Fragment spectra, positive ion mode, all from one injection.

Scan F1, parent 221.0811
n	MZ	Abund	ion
1	221.0807	1.000	precursor
2	206.0574	0.216	C11H10O4+•
3	90.9766	0.125
4	191.0340	0.040	C10H7O4+ (loss of C2H6)
5	177.0550	0.031	C10H9O3+ (loss of C2H4O)
6	112.1217	0.016
7	102.9352	0.014
8	105.0559	0.014
Call: Ion C12H13O4+, likely [M+H]+ of C12H12O4; structure open. It comes off at 3.6 min.
Chance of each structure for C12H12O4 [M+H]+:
- Eugenitin, COc1cc2oc(C)cc(=O)c2c(O)c1C: 30%
- COc1cc(OC)c2c(=O)cc(C)oc2c1: 5%
- 5,8-dimethoxy-2-methylchromen-4-one, COc1ccc(OC)c2c(=O)cc(C)oc12: 4%
- 7,8-dimethoxy-2-methylchromen-4-one, COc1ccc2c(=O)cc(C)oc2c1OC: 3%
- not listed: 58%

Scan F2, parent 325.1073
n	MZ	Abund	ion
1	307.0963	1.000	C19H15O4+ (loss of H2O)
2	293.0806	0.678	C18H13O4+ (loss of CH4O)
3	325.1054	0.646	precursor
4	265.0856	0.520	C17H13O3+ (loss of C2H4O2)
5	201.0541	0.435	C12H9O3+ (loss of C7H8O2)
6	233.0598	0.431	C16H9O2+ (loss of C3H8O3)
7	292.0732	0.364	C18H12O4+•
8	250.0621	0.196	C16H10O3+•
9	137.0599	0.157	C8H9O2+ (loss of C11H8O3)
10	205.0644	0.140	C15H9O+ (loss of C4H8O4)
11	237.0907	0.119	C16H13O2+ (loss of C3H4O3)
12	278.0568	0.118	C17H10O4+•
13	186.0311	0.102	C11H6O3+•
14	297.1130	0.099	C18H17O4+ (loss of CO)
15	279.1011	0.097	C18H15O3+ (loss of CH2O2)
16	261.0543	0.085	C17H9O3+ (loss of C2H8O2)
17	247.0756	0.083	C17H11O2+ (loss of C2H6O3)
18	119.0491	0.081	C8H7O+
Call: The ion is C19H17O5+. It comes off at 3.7 min.

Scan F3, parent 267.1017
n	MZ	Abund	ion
1	107.0492	1.000	C7H7O+ (loss of C10H8O2)
2	267.1016	0.424	precursor
3	161.0597	0.407	C10H9O2+ (loss of C7H6O)
4	199.0752	0.141	C13H11O2+ (loss of C4H4O)
5	121.0291	0.044	C7H5O2+ (loss of C10H10O)
6	109.0652	0.040	C7H9O+ (loss of C10H6O2)
7	104.1034	0.029
8	77.8808	0.026
9	84.0642	0.025
10	75.1021	0.025
11	56.9915	0.023
Call: The ion is C17H15O3+. It comes off at 4.5 min.

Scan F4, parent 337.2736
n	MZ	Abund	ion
1	319.2640	1.000	C21H35O2+ (loss of H2O)
2	337.2750	0.735	precursor
3	81.0700	0.687	C6H9+
4	57.0704	0.655	C4H9+
5	95.0856	0.590	C7H11+
6	67.0547	0.540	C5H7+
7	121.1012	0.489	C9H13+
8	93.0700	0.394	C7H9+
9	83.0857	0.348	C6H11+
10	97.1011	0.328	C7H13+
11	109.1012	0.304	C8H13+
12	107.0855	0.295	C8H11+
13	71.0859	0.295	C5H11+
14	69.0702	0.274	C5H9+
15	125.0959	0.259	C8H13O+
16	55.0547	0.258	C4H7+
17	193.1584	0.254	C13H21O+ (loss of C8H16O2)
18	127.1119	0.241	C8H15O+
Call: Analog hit: 8-hydroxy-8-(3-octyloxiran-2-yl)octanoic acid | CCCCCCCCC1OC1C(O)CCCCCCC(=O)O | [M+H-2H2O]+ | delta +58.0419 | +C3H6O. That gives C21H37O3+. The formula is firmer than the structure. It comes off at 4.7 min.

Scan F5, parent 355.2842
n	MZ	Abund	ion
1	337.2734	1.000	C21H37O3+ (loss of H2O)
2	319.2629	0.759	C21H35O2+ (loss of 2 H2O)
3	95.0855	0.568	C7H11+
4	81.0699	0.557	C6H9+
5	86.0600	0.420
6	57.0704	0.416	C4H9+
7	185.1328	0.337	C14H17+ (loss of C7H22O4)
8	71.0860	0.314	C5H11+
9	67.0544	0.295	C5H7+
10	93.0698	0.258	C7H9+
11	121.1012	0.254	C9H13+
12	183.1741	0.240	C12H23O+ (loss of C9H16O3)
13	270.1853	0.232
14	97.1012	0.223	C7H13+
15	69.0701	0.202	C5H9+
16	83.0857	0.197	C6H11+
17	169.1587	0.193	C11H21O+ (loss of C10H18O3)
18	109.1009	0.189	C8H13+
Call: The ion is C21H39O4+. It comes off at 4.7 min.

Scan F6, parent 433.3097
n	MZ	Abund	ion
1	433.3108	1.000	precursor
2	199.1483	0.490	C15H19+
3	211.1483	0.333	C16H19+
4	119.0855	0.324	C9H11+
5	173.1325	0.270	C13H17+
6	387.3055	0.250	C29H39+ (loss of CH2O2)
7	197.1325	0.242	C15H17+
8	171.1161	0.227	C13H15+
9	175.1479	0.216	C13H19+
10	159.1169	0.189	C12H15+
11	213.1637	0.186	C16H21+
12	145.1013	0.184	C11H13+
13	157.1013	0.169	C12H13+
14	133.1012	0.168	C10H13+
15	187.1479	0.161	C14H19+
16	107.0854	0.160	C8H11+
17	147.1165	0.154	C11H15+
18	189.1637	0.147	C14H21+
Call: The ion is C30H41O2+. It comes off at 4.9 min.

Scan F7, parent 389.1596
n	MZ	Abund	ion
1	195.0652	1.000	C10H11O4+ (loss of C11H14O3)
2	221.0809	0.367	C12H13O4+ (loss of C9H12O3)
3	389.1596	0.106	precursor
4	190.0626	0.038
5	193.0864	0.026
6	181.0852	0.024
7	180.0420	0.019
8	213.0758	0.016
9	206.0573	0.015
10	198.0523	0.012
11	371.1473	0.012
12	167.0340	0.011
Call: Ion C21H25O7+, likely [M+H]+ of C21H24O7; structure open. It comes off at 4.9 min.
Chance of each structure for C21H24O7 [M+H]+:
- COc1cc(OC)c(C(=O)C=Cc2cc(OC)c(OC)cc2OC)c(OC)c1: 11%
- 1,3-bis(2,4,6-trimethoxyphenyl)prop-2-en-1-one, COc1cc(OC)c(C=CC(=O)c2c(OC)cc(OC)cc2OC)c(OC)c1: 7%
- COc1cc(OC)c(C(=O)C=Cc2cc(OC)c(OC)c(OC)c2)c(OC)c1: 4%
- 2,3,4,2',4',6'-Hexamethoxychalcone, COc1cc(OC)c(C(=O)C=Cc2ccc(OC)c(OC)c2OC)c(OC)c1: 3%
- not listed: 75%

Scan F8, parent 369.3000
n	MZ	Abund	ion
1	351.2897	1.000	C22H39O3+ (loss of H2O)
2	333.2787	0.780	C22H37O2+ (loss of 2 H2O)
3	81.0701	0.575	C6H9+
4	95.0856	0.511	C7H11+
5	57.0703	0.499	C4H9+
6	121.1012	0.365	C9H13+
7	67.0546	0.347	C5H7+
8	135.1167	0.331	C10H15+
9	107.0855	0.325	C8H11+
10	109.1012	0.295	C8H13+
11	71.0857	0.252	C5H11+
12	93.0698	0.232	C7H9+
13	69.0702	0.230	C5H9+
14	141.1270	0.211	C9H17O+
15	119.0855	0.165	C9H11+
16	123.1167	0.165	C9H15+
17	315.2679	0.159	C22H35O+ (loss of 3 H2O)
18	217.1436	0.153	C11H21O4+ (loss of C11H20)
Call: The ion is C22H41O4+. It comes off at 5.0 min.

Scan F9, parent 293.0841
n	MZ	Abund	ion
1	156.9954	1.000	C6H5O3S+ (loss of C9H12O)
2	293.0845	0.530	precursor
3	251.0376	0.225	C12H11O4S+ (loss of C3H6)
4	121.0397	0.176
5	111.0439	0.165	C6H7O2+ (loss of C9H10O2S)
6	109.0283	0.134	C6H5O2+ (loss of C9H12O2S)
7	95.0855	0.058	C7H11+ (loss of C8H6O4S)
8	81.0698	0.044	C6H9+
9	275.1996	0.040
10	94.0412	0.040
11	121.1002	0.039
12	240.7869	0.039
13	65.0390	0.036
14	57.0704	0.034
15	107.0856	0.033
16	69.0704	0.032
17	267.8586	0.032
18	69.0744	0.029
Call: The ion is C15H17O4S+. Class: Benzene and substituted derivatives. It comes off at 5.0 min.

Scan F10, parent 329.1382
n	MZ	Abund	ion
1	209.0807	1.000	C11H13O4+ (loss of C8H8O)
2	329.1368	0.100	precursor
3	194.0573	0.047
4	105.0181	0.046	C3H5O4+
5	50.8993	0.039
6	62.0397	0.035
Call: Best ion formula, uncertain: C19H21O5+. It comes off at 5.1 min.

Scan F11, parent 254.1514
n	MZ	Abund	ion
1	254.1518	1.000	precursor
2	100.0757	0.135	C5H10NO+ (loss of C10H11Na)
3	86.0601	0.064	C4H8NO+ (loss of C11H13Na)
4	212.2255	0.041
5	53.0159	0.035
Call: Ion C15H21NNaO+, likely [M+Na]+ of C15H21NO; structure open. Class: Benzene and substituted derivatives. Another ion of the same compound would help confirm this. It comes off at 5.2 min.

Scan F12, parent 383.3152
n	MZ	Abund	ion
1	365.3050	1.000	C23H41O3+ (loss of H2O)
2	347.2946	0.708	C23H39O2+ (loss of 2 H2O)
3	81.0700	0.698	C6H9+
4	95.0854	0.569	C7H11+
5	57.0703	0.562	C4H9+
6	121.1011	0.416	C9H13+
7	109.1012	0.387	C8H13+
8	67.0545	0.379	C5H7+
9	135.1168	0.284	C10H15+
10	107.0855	0.278	C8H11+
11	93.0699	0.271	C7H9+
12	69.0701	0.249	C5H9+
13	83.0856	0.200	C6H11+
14	71.0857	0.193	C5H11+
15	141.1275	0.189	C9H17O+
16	149.1325	0.188	C11H17+
17	127.1119	0.156	C8H15O+
18	169.1585	0.144
Call: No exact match. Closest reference: FA 22:1 ([M+H]+ 339.3258), shifted by +43.9898 (+CO2). Ion C23H43O4+, neutral C23H42O4. The formula is firmer than the structure. It comes off at 5.2 min.

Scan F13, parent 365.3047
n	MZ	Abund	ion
1	347.2948	1.000	C23H39O2+ (loss of H2O)
2	365.3060	0.684	precursor
3	81.0700	0.679	C6H9+
4	95.0855	0.646	C7H11+
5	121.1011	0.479	C9H13+
6	135.1167	0.397	C10H15+
7	67.0545	0.380	C5H7+
8	57.0704	0.371	C4H9+
9	93.0700	0.316	C7H9+
10	69.0701	0.295	C5H9+
11	107.0858	0.293	C8H11+
12	109.1010	0.281	C8H13+
13	79.0544	0.185	C6H7+
14	127.1116	0.174	C8H15O+
15	149.1323	0.170	C11H17+
16	83.0857	0.155	C6H11+
17	71.0858	0.149	C5H11+
18	105.0696	0.145	C8H9+
Call: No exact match. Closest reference: FA 20:3 ([M+H]+ 307.2632), shifted by +58.0419 (+C3H6O). Formula C23H40O3, [M+H]+. The link is tentative. Co-elutes with F12, which gives this ion as a fragment: possibly formed in the source. It comes off at 5.2 min.

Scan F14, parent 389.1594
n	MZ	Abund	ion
1	209.0807	1.000	C11H13O4+ (loss of C10H12O3)
2	207.0650	0.147	C11H11O4+ (loss of C10H14O3)
3	389.1587	0.098	precursor
4	175.0389	0.056	C10H7O3+
5	187.1481	0.050	C14H19+
6	145.1006	0.025
7	107.0858	0.022
8	199.1479	0.022
9	133.1007	0.021
10	109.1005	0.021
11	227.1788	0.018
12	179.0698	0.017
13	81.0704	0.016
14	173.1328	0.015
15	95.0856	0.015
16	135.0600	0.014
17	140.9016	0.013
18	95.1109	0.013
Call: Best ion formula, uncertain: C21H25O7+. It comes off at 5.3 min.

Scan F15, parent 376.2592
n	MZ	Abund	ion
1	376.2592	1.000	precursor
2	302.1860	0.175	C17H24N3O2+ (loss of C4H10O)
3	57.0703	0.128	C4H9+
4	293.1856	0.084	C16H25N2O3+ (loss of C5H9N)
5	292.2014	0.069	C16H26N3O2+ (loss of C5H8O)
6	209.1284	0.067	C11H17N2O2+ (loss of C10H17NO)
7	275.1748	0.036	C16H23N2O2+ (loss of C5H11NO)
8	218.1294	0.021	C12H16N3O+ (loss of C9H18O2)
9	126.0545	0.015	C6H8NO2+
10	358.2482	0.012	C21H32N3O2+ (loss of H2O)
11	210.1120	0.011	C11H16NO3+ (loss of C10H18N2)
12	125.0707	0.007
13	219.1132	0.006
14	208.1428	0.006
Call: The ion is C21H34N3O3+. Class: Benzene and substituted derivatives. It comes off at 5.4 min.

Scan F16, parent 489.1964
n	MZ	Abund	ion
1	83.0493	1.000	C5H7O+
2	55.0548	0.170	C4H7+
3	189.1637	0.158	C14H21+
4	227.0909	0.151	C11H15O5+
5	203.1796	0.132	C15H23+
6	425.3420	0.124
7	101.0599	0.117	C5H9O2+
8	187.1481	0.105	C14H19+
9	109.0284	0.100	C6H5O2+
10	127.0388	0.091	C6H7O3+
11	205.1590	0.071	C14H21O+
12	97.0283	0.069	C5H5O2+
13	121.1007	0.066	C9H13+
14	81.0338	0.062	C5H5O+
15	177.1636	0.062	C13H21+
16	119.0854	0.059	C9H11+
17	245.1018	0.059	C11H17O6+
18	133.1012	0.055	C10H13+
Call: The ion is C22H33O12+. It comes off at 5.7 min.

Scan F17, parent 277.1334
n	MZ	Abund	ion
1	277.1333	1.000	precursor
2	93.0699	0.118	C7H9+ (loss of C11H8N2O)
3	107.0855	0.097	C8H11+ (loss of C10H6N2O)
4	81.0700	0.091	C6H9+ (loss of C12H8N2O)
5	121.1011	0.058
6	160.0754	0.056	C10H10NO+ (loss of C8H7N)
7	170.0596	0.055	C11H8NO+ (loss of C7H9N)
8	95.0855	0.053	C7H11+ (loss of C11H6N2O)
9	133.1010	0.052	C10H13+ (loss of C8H4N2O)
10	135.1168	0.051
11	142.0652	0.050	C10H8N+ (loss of C8H9NO)
12	146.0612	0.046
13	69.0702	0.043	C5H9+
14	259.2049	0.043
15	79.0544	0.043	C6H7+ (loss of C12H10N2O)
16	67.0546	0.040	C5H7+
17	149.1332	0.039
18	105.0704	0.034	C8H9+ (loss of C10H8N2O)
Call: The ion is C18H17N2O+. It comes off at 5.9 min.

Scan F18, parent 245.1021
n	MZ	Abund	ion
1	83.0493	1.000	C5H7O+ (loss of C6H10O5)
2	55.0547	0.283
3	101.0598	0.137	C5H9O2+ (loss of C6H8O4)
4	85.0285	0.079	C4H5O2+ (loss of C7H12O4)
5	81.0337	0.064	C5H5O+ (loss of C6H12O5)
6	69.0337	0.059	C4H5O+ (loss of C7H12O5)
7	109.0282	0.048	C6H5O2+ (loss of C5H12O4)
8	227.0912	0.035
9	97.0285	0.034	C5H5O2+ (loss of C6H12O4)
10	127.0389	0.024	C6H7O3+ (loss of C5H10O3)
11	57.0340	0.019	C3H5O+ (loss of C8H12O5)
12	245.1009	0.018	precursor
13	73.0649	0.017
14	161.1321	0.017
15	133.1013	0.015
16	91.0546	0.015
17	189.1648	0.013
18	95.0857	0.012
Call: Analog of 2-methyl-3-[(2S,3R,4S,5S,6R)-3,4,5-trihydroxy-6-(hydroxymethyl)oxan-2-yl]oxypyran-4-one (Cc1occc(=O)c1OC1OC(CO)C(O)C(O)C1O); mass difference -43.9898, -CO2. Ion C11H17O6+, neutral C11H16O6. Most simply a carboxyl group missing, position undetermined. The scaffold is a hypothesis. It comes off at 5.9 min.

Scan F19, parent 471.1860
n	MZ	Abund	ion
1	83.0492	1.000	C5H7O+
2	55.0547	0.211	C4H7+
3	227.0912	0.127	C11H15O5+
4	81.0336	0.112	C5H5O+
5	109.0284	0.107	C6H5O2+
6	101.0596	0.069	C5H9O2+
7	127.0391	0.065	C6H7O3+
8	215.0314	0.048
9	97.0279	0.040	C5H5O2+
10	69.0339	0.040
11	313.6634	0.034
12	109.1007	0.032
13	419.3827	0.029
14	145.1013	0.029
15	185.1884	0.028
16	83.9422	0.023
Call: The ion is C22H31O11+. It comes off at 6.0 min.

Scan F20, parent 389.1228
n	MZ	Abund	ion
1	389.1227	1.000	precursor
2	83.0493	0.314	C5H7O+
3	195.0647	0.292	C10H11O4+ (loss of C10H10O4)
4	374.0988	0.242	C19H18O8+•
5	359.0765	0.199	C18H15O8+ (loss of C2H6)
6	373.0925	0.125	C19H17O8+ (loss of CH4)
7	55.0547	0.078	C4H7+
8	221.0811	0.078	C12H13O4+ (loss of C8H8O4)
9	328.0563	0.046
10	345.0986	0.040
11	85.0283	0.036	C4H5O2+
12	69.0339	0.034	C4H5O+
13	109.0285	0.028	C6H5O2+
14	235.2729	0.024
Call: The ion is C20H21O8+. Class: Flavonoids. It comes off at 6.0 min.

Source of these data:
Source given for the study: environmental samples
Acquired on: Q Exactive
Study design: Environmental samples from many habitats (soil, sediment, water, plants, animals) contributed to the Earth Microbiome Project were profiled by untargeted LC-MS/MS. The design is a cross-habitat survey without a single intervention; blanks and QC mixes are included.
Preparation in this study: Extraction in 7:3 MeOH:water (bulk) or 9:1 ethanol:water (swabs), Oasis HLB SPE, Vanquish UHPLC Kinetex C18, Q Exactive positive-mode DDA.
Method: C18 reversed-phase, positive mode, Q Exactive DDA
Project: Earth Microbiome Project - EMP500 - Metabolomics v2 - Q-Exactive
